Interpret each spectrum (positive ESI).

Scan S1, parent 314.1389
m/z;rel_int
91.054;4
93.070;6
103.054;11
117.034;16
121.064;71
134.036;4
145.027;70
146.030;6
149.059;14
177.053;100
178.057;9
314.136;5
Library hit: feruloyltyramine; C18H19NO4; [M+H]+; COc1cc(C=CC(O)=NCCc2ccc(O)cc2)ccc1O. Class: Benzenoids > Phenols. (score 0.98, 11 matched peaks). Elutes at 3.9 min.
Peak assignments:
- 91.054 C7H7+ benzyl/tropylium
- 93.070 C7H9+
- 103.054 C8H7+
- 117.034 C8H5O+
- 121.064 C8H9O+ (*CCc1ccc(O)cc1)
- 145.027 C9H5O2+
- 149.059 C9H9O2+ (*C=Cc1ccc(O)c(OC)c1)
- 177.053 C10H9O3+
- 314.136 precursor

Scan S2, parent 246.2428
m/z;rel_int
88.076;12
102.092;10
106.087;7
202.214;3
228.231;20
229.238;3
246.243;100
The ion is C14H32NO2+. Class: Fatty Acyls. Estimated probability 1.00. Elutes at 4.5 min.
Peak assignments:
- 228.231 C14H30NO+ (H2O lost)
- 246.243 precursor

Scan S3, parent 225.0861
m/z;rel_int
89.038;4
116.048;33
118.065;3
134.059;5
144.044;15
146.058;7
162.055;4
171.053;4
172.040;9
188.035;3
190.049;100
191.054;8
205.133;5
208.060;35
The ion is C10H13N2O4+. Estimated probability 1.00. Elutes at 2.6 min.
Peak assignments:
- 116.048 C8H6N+
- 134.059 C8H8NO+ (C2H5NO3 lost)
- 144.044 C9H6NO+ (CH7NO3 lost)
- 162.055 C9H8NO2+ (CH5NO2 lost)
- 172.040 C10H6NO2+ (2 H2O + NH3 lost)
- 190.049 C10H8NO3+ (H2O + NH3 lost)
- 208.060 C10H10NO4+ (NH3 lost)

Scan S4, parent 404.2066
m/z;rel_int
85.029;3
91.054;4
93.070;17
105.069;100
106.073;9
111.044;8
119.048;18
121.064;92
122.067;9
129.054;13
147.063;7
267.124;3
The ion is C22H30NO6+. Estimated probability 1.00. Elutes at 5.3 min.
Peak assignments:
- 91.054 C7H7+
- 93.070 C7H9+
- 105.069 C8H9+
- 111.044 C6H7O2+
- 119.048 C8H7O+
- 121.064 C8H9O+
- 129.054 C6H9O3+

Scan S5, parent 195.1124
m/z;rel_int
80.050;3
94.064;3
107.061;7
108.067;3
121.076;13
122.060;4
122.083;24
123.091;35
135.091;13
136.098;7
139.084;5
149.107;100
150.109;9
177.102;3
Likely formula C10H14N2O2 ([M+H]+, ion C10H15N2O2+). Class: Diazines. Estimated probability 0.96. Elutes at 2.8 min.
Peak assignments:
- 107.061 C6H7N2+ (C4H8O2 lost)
- 121.076 C7H9N2+ (C3H6O2 lost)
- 122.083 C7H10N2+•
- 123.091 C7H11N2+ (C3H4O2 lost)
- 135.091 C8H11N2+ (C2H4O2 lost)
- 149.107 C9H13N2+ (CH2O2 lost)
Ranked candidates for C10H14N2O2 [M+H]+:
- 4-(5,6-dimethylpyrazin-2-yl)butanoic acid, Cc1ncc(CCCC(=O)O)nc1C (10%)
- Cc1cnc(C)c(CCCC(=O)O)n1 (in silico) (7%)
- Cc1cnc(CCCC(=O)O)c(C)n1 (in silico) (4%)
- something else (79%)

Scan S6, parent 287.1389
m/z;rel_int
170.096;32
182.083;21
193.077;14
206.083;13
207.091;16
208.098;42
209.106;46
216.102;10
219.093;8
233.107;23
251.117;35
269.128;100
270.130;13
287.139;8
Likely formula C16H18N2O3 ([M+H]+, ion C16H19N2O3+). Class: Harmala alkaloids. Estimated probability 0.98. Elutes at 2.7 min.
Peak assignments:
- 170.096 C12H12N+
- 182.083 C12H10N2+•
- 206.083 C14H10N2+•
- 207.091 C14H11N2+ (C2H8O3 lost)
- 208.098 C14H12N2+•
- 209.106 C14H13N2+ (C2H6O3 lost)
- 216.102 C13H14NO2+ (C3H5NO lost)
- 233.107 C16H13N2+ (3 H2O lost)
- 251.117 C16H15N2O+ (2 H2O lost)
- 269.128 C16H17N2O2+ (H2O lost)
- 287.139 precursor
Ranked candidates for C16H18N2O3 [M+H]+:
- 5-(9H-pyrido[3,4-b]indol-1-yl)pentane-1,2,5-triol, OCC(O)CCC(O)c1nccc2c1[nH]c1ccccc12 (in silico) (7%)
- CC(C(O)CO)C(O)c1nccc2c1[nH]c1ccccc12 (in silico) (5%)
- OCC(O)C(O)CCc1nccc2c1[nH]c1ccccc12 (in silico) (3%)
- something else (85%)

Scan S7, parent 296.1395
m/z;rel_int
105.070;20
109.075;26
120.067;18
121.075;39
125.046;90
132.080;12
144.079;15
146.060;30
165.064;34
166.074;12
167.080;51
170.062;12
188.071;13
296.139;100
Likely formula C17H17N3O2 ([M+H]+, ion C17H18N3O2+). Estimated probability 0.95. Elutes at 3.1 min.
Peak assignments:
- 105.070 C8H9+
- 109.075 C6H9N2+
- 120.067 C7H8N2+•
- 125.046 C6H7NO2+•
- 132.080 C9H10N+
- 146.060 C9H8NO+
- 167.080 C8H11N2O2+
- 188.071 C11H10NO2+
- 296.139 precursor

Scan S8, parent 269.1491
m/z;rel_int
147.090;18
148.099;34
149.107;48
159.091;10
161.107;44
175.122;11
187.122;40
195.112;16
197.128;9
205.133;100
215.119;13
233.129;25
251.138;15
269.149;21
Likely formula C13H20N2O4 ([M+H]+, ion C13H21N2O4+). Estimated probability 0.98. Elutes at 2.5 min.
Peak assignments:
- 148.099 C9H12N2+•
- 149.107 C9H13N2+
- 159.091 C10H11N2+
- 161.107 C10H13N2+
- 175.122 C11H15N2+ (C2H6O4 lost)
- 187.122 C12H15N2+ (CH6O4 lost)
- 195.112 C10H15N2O2+ (C3H6O2 lost)
- 197.128 C10H17N2O2+ (C3H4O2 lost)
- 205.133 C12H17N2O+ (CH2O2 + H2O lost)
- 233.129 C13H17N2O2+ (2 H2O lost)
- 251.138 C13H19N2O3+ (H2O lost)
- 269.149 precursor

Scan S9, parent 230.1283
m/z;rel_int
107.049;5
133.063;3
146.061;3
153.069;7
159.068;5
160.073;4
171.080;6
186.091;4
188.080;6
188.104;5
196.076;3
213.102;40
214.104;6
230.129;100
Likely formula C13H15N3O ([M+H]+, ion C13H16N3O+). Estimated probability 0.95. Elutes at 2.6 min.
Peak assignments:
- 107.049 C7H7O+
- 153.069 C12H9+ (CH7N3O lost)
- 171.080 C12H11O+ (CH5N3 lost)
- 186.091 C12H12NO+ (CH4N2 lost)
- 188.080 C10H10N3O+ (C3H6 lost)
- 213.102 C13H13N2O+ (NH3 lost)
- 230.129 precursor

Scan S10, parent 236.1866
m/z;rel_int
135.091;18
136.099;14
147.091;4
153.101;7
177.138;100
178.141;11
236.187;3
Likely formula C12H21N5 ([M+H]+, ion C12H22N5+). Estimated probability 0.98. Elutes at 2.8 min.
Peak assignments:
- 135.091 C8H11N2+
- 136.099 C8H12N2+•
- 177.138 C11H17N2+ (CH5N3 lost)
- 236.187 precursor

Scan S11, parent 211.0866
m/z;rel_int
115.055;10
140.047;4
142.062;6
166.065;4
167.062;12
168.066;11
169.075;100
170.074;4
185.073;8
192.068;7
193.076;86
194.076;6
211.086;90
[M+H]+, C13H10N2O, n1ccc2c([nH]c3ccccc32)c1C(C)=O, 1-acetyl beta carboline [level 2] Stereochemistry is not determined. Class: Harmala alkaloids. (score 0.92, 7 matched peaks). Elutes at 4.8 min.
Peak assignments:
- 166.065 C12H8N+ (CH3NO lost)
- 169.075 C11H9N2+ (C2H2O lost)
- 193.076 C13H9N2+ (H2O lost)
- 211.086 precursor

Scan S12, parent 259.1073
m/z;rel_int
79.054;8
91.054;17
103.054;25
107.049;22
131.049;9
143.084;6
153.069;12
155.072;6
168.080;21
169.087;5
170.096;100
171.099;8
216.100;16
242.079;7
Likely formula C14H14N2O3 ([M+H]+, ion C14H15N2O3+). Estimated probability 0.99. Elutes at 3.5 min.
Peak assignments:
- 79.054 C6H7+
- 91.054 C7H7+
- 103.054 C8H7+
- 107.049 C7H7O+
- 131.049 C9H7O+
- 143.084 C11H11+
- 153.069 C12H9+
- 168.080 C12H10N+ (C2H5NO3 lost)
- 170.096 C12H12N+ (C2H3NO3 lost)
- 216.100 C13H14NO2+ (HNCO lost)
Ranked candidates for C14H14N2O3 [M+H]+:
- NC(=O)c1cccn1C(Cc1ccccc1)C(=O)O (in silico) (9%)
- NC(=O)c1ccn(C(Cc2ccccc2)C(=O)O)c1 (in silico) (8%)
- something else (83%)

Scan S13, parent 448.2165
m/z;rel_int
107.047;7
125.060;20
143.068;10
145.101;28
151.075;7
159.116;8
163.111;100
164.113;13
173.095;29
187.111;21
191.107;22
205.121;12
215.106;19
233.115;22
Likely formula C20H30O10 ([M+NH4]+, ion C20H34NO10+). Estimated probability 0.96. Elutes at 3.7 min.
Peak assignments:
- 125.060 C7H9O2+
- 145.101 C11H13+
- 151.075 C9H11O2+
- 159.116 C12H15+
- 163.111 C11H15O+
- 173.095 C12H13O+
- 187.111 C13H15O+
- 205.121 C13H17O2+
- 215.106 C14H15O2+
Ranked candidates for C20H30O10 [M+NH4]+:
- CC(C=CC(=O)O)=CC=CCC(OC1OC(CO)C(O)C(O)C1O)C(C)CC(=O)O (41%)
- something else (59%)

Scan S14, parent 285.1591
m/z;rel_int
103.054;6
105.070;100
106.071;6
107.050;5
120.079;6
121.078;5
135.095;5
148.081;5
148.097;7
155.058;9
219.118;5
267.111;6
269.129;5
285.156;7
Likely formula C17H20N2O2 ([M+H]+, ion C17H21N2O2+). Estimated probability 0.91. Elutes at 2.8 min.
Peak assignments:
- 103.054 C8H7+
- 105.070 C8H9+
- 120.079 C8H10N+
- 269.129 C16H17N2O2+ (CH4 lost)
- 285.156 precursor

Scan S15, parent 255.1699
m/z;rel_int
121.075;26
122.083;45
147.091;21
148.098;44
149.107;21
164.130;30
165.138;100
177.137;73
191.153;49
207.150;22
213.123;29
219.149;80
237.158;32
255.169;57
Likely formula C13H22N2O3 ([M+H]+, ion C13H23N2O3+). Estimated probability 0.79. Elutes at 3.3 min.
Peak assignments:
- 121.075 C7H9N2+
- 122.083 C7H10N2+•
- 148.098 C9H12N2+•
- 149.107 C9H13N2+
- 164.130 C10H16N2+•
- 165.138 C10H17N2+ (C3H6O3 lost)
- 177.137 C11H17N2+ (C2H6O3 lost)
- 191.153 C12H19N2+ (CH2O2 + H2O lost)
- 213.123 C10H17N2O3+ (C3H6 lost)
- 219.149 C13H19N2O+ (2 H2O lost)
- 237.158 C13H21N2O2+ (H2O lost)
- 255.169 precursor

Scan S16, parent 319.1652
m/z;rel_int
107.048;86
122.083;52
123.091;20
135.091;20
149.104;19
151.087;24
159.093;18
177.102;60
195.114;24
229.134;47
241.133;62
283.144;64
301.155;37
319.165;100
Likely formula C17H22N2O4 ([M+H]+, ion C17H23N2O4+). Estimated probability 0.96. Elutes at 3.1 min.
Peak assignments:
- 107.048 C7H7O+
- 122.083 C7H10N2+•
- 123.091 C7H11N2+
- 135.091 C8H11N2+
- 151.087 C8H11N2O+
- 177.102 C10H13N2O+
- 241.133 C15H17N2O+ (C2H6O3 lost)
- 283.144 C17H19N2O2+ (2 H2O lost)
- 301.155 C17H21N2O3+ (H2O lost)
- 319.165 precursor

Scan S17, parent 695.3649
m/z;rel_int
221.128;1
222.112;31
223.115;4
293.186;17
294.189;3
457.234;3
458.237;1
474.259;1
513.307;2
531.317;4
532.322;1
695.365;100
Likely formula C37H50N4O9 ([M+H]+, ion C37H51N4O9+). Class: Phenols. Estimated probability 0.99. Elutes at 3.2 min.
Peak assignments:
- 221.128 C12H17N2O2+
- 222.112 C12H16NO3+
- 293.186 C16H25N2O3+
- 474.259 C25H36N3O6+
- 695.365 precursor
Ranked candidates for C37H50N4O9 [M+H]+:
- NCCCN(CCCCN(CCCNC(=O)CCc1ccc(O)c(O)c1)C(=O)CCc1ccc(O)c(O)c1)C(=O)CCc1ccc(O)c(O)c1 (19%)
- O=C(CCc1ccc(O)c(O)c1)NCCCNCCCCN(CCCNC(=O)CCc1ccc(O)c(O)c1)C(=O)CCc1ccc(O)c(O)c1 (in silico) (19%)
- something else (62%)

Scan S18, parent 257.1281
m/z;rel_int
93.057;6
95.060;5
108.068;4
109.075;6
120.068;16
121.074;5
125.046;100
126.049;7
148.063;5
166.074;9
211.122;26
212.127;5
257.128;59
The ion is C15H17N2O2+. Class: Carboxylic acids and derivatives. Estimated probability 0.95. Elutes at 3.0 min.
Peak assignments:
- 95.060 C5H7N2+
- 109.075 C6H9N2+
- 120.068 C7H8N2+•
- 125.046 C6H7NO2+•
- 211.122 C14H15N2+ (CH2O2 lost)
- 257.128 precursor

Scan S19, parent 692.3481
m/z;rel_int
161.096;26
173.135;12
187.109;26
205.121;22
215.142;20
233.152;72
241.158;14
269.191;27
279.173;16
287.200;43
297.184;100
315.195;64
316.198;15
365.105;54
Likely formula C32H50O15 ([M+NH4]+, ion C32H54NO15+). Class: Prenol lipids. Estimated probability 0.96. Elutes at 4.2 min.
Peak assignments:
- 161.096 C11H13O+
- 205.121 C13H17O2+
- 215.142 C15H19O+
- 233.152 C15H21O2+
- 241.158 C17H21O+
- 279.173 C20H23O+
- 287.200 C19H27O2+
- 297.184 C20H25O2+
- 315.195 C20H27O3+
- 365.105 C14H21O11+

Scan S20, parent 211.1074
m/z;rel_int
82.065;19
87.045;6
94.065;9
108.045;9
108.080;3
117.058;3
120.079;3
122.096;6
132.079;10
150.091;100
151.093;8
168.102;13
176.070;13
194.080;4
Likely formula C10H14N2O3 ([M+H]+, ion C10H15N2O3+). Estimated probability 1.00. Elutes at 2.5 min.
Peak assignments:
- 82.065 C5H8N+
- 87.045 C4H7O2+
- 94.065 C6H8N+
- 108.045 C6H6NO+
- 122.096 C8H12N+ (C2H3NO3 lost)
- 132.079 C9H10N+ (CH5NO3 lost)
- 150.091 C9H12NO+ (CH3NO2 lost)
- 176.070 C10H10NO2+ (H2O + NH3 lost)

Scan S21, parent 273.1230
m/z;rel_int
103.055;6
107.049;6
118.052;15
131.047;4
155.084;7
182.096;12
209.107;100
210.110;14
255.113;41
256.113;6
Likely formula C15H16N2O3 ([M+H]+, ion C15H17N2O3+). Class: Carboxylic acids and derivatives. Estimated probability 0.99. Elutes at 2.7 min.
Peak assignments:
- 107.049 C7H7O+
- 118.052 C7H6N2+•
- 155.084 C12H11+
- 182.096 C13H12N+ (C2H5NO3 lost)
- 209.107 C14H13N2+ (CH2O2 + H2O lost)
- 255.113 C15H15N2O2+ (H2O lost)

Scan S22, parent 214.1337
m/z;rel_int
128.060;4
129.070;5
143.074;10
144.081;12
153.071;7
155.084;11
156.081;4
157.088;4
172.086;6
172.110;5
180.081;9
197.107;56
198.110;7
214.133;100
Likely formula C13H15N3 ([M+H]+, ion C13H16N3+). Estimated probability 0.99. Elutes at 3.5 min.
Peak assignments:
- 129.070 C10H9+ (C3H7N3 lost)
- 144.081 C10H10N+ (C3H6N2 lost)
- 155.084 C12H11+ (CH5N3 lost)
- 156.081 C11H10N+ (C2H6N2 lost)
- 172.086 C10H10N3+ (C3H6 lost)
- 197.107 C13H13N2+ (NH3 lost)
- 214.133 precursor

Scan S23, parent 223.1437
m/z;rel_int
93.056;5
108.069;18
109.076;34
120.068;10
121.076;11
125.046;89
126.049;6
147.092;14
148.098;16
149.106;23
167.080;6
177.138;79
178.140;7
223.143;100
The ion is C12H19N2O2+. Class: Carboxylic acids and derivatives. Estimated probability 1.00. Elutes at 2.8 min.
Peak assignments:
- 108.069 C6H8N2+•
- 109.076 C6H9N2+
- 120.068 C7H8N2+•
- 121.076 C7H9N2+
- 125.046 C6H7NO2+•
- 148.098 C9H12N2+•
- 149.106 C9H13N2+ (C3H6O2 lost)
- 167.080 C8H11N2O2+ (C4H8 lost)
- 177.138 C11H17N2+ (CH2O2 lost)
- 223.143 precursor

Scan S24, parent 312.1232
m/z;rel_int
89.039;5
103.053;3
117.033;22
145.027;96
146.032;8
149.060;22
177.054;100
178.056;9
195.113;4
The ion is C18H18NO4+. Estimated probability 1.00. Elutes at 3.4 min.
Peak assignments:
- 89.039 C7H5+
- 117.033 C8H5O+
- 145.027 C9H5O2+
- 149.060 C9H9O2+
- 177.054 C10H9O3+

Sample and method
Organism or sample type: Solanum tuberosum
Mass spectrometer: maXis
Preparation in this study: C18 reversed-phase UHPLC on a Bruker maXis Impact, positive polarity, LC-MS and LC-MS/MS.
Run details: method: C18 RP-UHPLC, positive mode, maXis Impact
Dataset: Food potato 2018
